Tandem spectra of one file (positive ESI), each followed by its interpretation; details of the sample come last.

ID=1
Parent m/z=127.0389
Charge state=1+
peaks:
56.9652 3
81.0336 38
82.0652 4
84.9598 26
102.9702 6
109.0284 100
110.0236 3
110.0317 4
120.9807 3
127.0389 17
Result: Composition C6H7O3+; not identified further. RT 35 s.
Assigned peaks: 127.0389 C6H7O3+ precursor | 109.0284 C6H5O2+ | 81.0336 C5H5O+

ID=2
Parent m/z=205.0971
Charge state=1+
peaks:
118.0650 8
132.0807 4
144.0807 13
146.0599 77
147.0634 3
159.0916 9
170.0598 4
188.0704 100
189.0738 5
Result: C11H12N2O2, seen as [M+H]+. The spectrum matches Tryptophan, NC(Cc1c[nH]c2ccccc12)C(=O)O (MSI level 2). Ambiguous: O=C(O)CNCc1c[nH]c2ccccc12 fits too. Class: Organoheterocyclic compounds > Indoles and derivatives. RT 44 s.
Assigned peaks: 188.0704 C11H10NO2+ | 170.0598 C11H8NO+ | 159.0916 C10H11N2+ | 146.0599 C9H8NO+ | 144.0807 C10H10N+ | 132.0807 C9H10N+ | 118.0650 C8H8N+

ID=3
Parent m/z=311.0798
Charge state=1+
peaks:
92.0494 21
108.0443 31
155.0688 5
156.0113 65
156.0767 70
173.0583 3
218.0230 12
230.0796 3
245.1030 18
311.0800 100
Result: C12H14N4O4S, seen as [M+H]+. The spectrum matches Sulfadimethoxine, COc1cc(NS(=O)(=O)c2ccc(N)cc2)nc(OC)n1 (MSI level 2). The spectrum does not separate it from Sulfadoxine (COc1ncnc(NS(=O)(=O)c2ccc(N)cc2)c1OC). Compound class: Benzenoids / Benzene and substituted derivatives. RT 157 s.
Assigned peaks: 311.0800 C12H15N4O4S+ precursor | 245.1030 C12H13N4O2+ | 218.0230 C6H8N3O4S+ | 156.0767 C6H10N3O2+ | 156.0113 C6H6NO2S+ | 108.0443 C6H6NO+ | 92.0494 C6H6N+

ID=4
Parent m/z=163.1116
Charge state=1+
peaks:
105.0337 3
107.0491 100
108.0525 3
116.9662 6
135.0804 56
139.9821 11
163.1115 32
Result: Composition C11H15O+; not identified further. RT 188 s.
Assigned peaks: 163.1115 C11H15O+ precursor | 135.0804 C9H11O+ | 107.0491 C7H7O+
Ranked candidates for C11H16O2 [M+H-H2O]+: 1-(4-ethoxyphenyl)propan-1-ol, CCOc1ccc(C(O)CC)cc1 18% | other 82%

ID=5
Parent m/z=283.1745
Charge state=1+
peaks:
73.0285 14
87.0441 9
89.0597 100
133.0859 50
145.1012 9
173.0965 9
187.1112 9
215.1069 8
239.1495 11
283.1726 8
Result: Level 3: C12H26O7 | [M+H]+ | Hexaethylene glycol or isomer | O(CCOCCO)CCOCCOCCOCCO. Compound class: Organooxygen compounds. RT 189 s.
Assigned peaks: 283.1726 C12H27O7+ precursor | 239.1495 C10H23O6+ | 133.0859 C6H13O3+ | 89.0597 C4H9O2+ | 87.0441 C4H7O2+

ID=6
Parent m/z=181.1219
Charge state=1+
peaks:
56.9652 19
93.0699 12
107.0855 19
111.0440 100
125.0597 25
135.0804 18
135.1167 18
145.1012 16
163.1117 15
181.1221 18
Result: Composition C11H17O2+; not identified further. RT 195 s.
Assigned peaks: 181.1221 C11H17O2+ precursor | 163.1117 C11H15O+ | 145.1012 C11H13+ | 135.1167 C10H15+ | 135.0804 C9H11O+ | 125.0597 C7H9O2+ | 111.0440 C6H7O2+ | 107.0855 C8H11+ | 93.0699 C7H9+

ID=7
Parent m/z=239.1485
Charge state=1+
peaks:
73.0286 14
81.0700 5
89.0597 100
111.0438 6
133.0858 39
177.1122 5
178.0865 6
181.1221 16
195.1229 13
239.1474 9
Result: pentaethylene glycol, OCCOCCOCCOCCOCCO; C10H22O6, [M+H]+. No standard was run. Class: Organooxygen compounds. RT 196 s.
Assigned peaks: 239.1474 C10H23O6+ precursor | 195.1229 C8H19O5+ | 177.1122 C8H17O4+ (*CCOCCOCCOCCO) | 133.0858 C6H13O3+ (*CCOCCOCCO) | 111.0438 C6H7O2+ | 89.0597 C4H9O2+ (*CCOCCO) | 81.0700 C6H9+ | 73.0286 C3H5O2+
Ranked candidates for C10H22O6 [M+H]+: pentaethylene glycol, OCCOCCOCCOCCOCCO 93% | other 7%

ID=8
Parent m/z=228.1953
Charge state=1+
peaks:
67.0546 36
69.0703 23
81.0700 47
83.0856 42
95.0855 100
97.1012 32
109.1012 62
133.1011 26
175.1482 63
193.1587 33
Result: Composition C13H26NO2+; not identified further. Class: Fatty Acyls. RT 198 s.
Assigned peaks: 193.1587 C13H21O+ | 175.1482 C13H19+ | 133.1011 C10H13+ | 109.1012 C8H13+ | 97.1012 C7H13+ | 95.0855 C7H11+ | 83.0856 C6H11+ | 81.0700 C6H9+ | 69.0703 C5H9+ | 67.0546 C5H7+

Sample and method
Source given for the study: environmental samples
Acquired on: Q Exactive
Preparation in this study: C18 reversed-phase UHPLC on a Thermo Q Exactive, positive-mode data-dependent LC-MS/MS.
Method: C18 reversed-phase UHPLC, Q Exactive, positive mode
Data set: EMP 500 Metabolomics
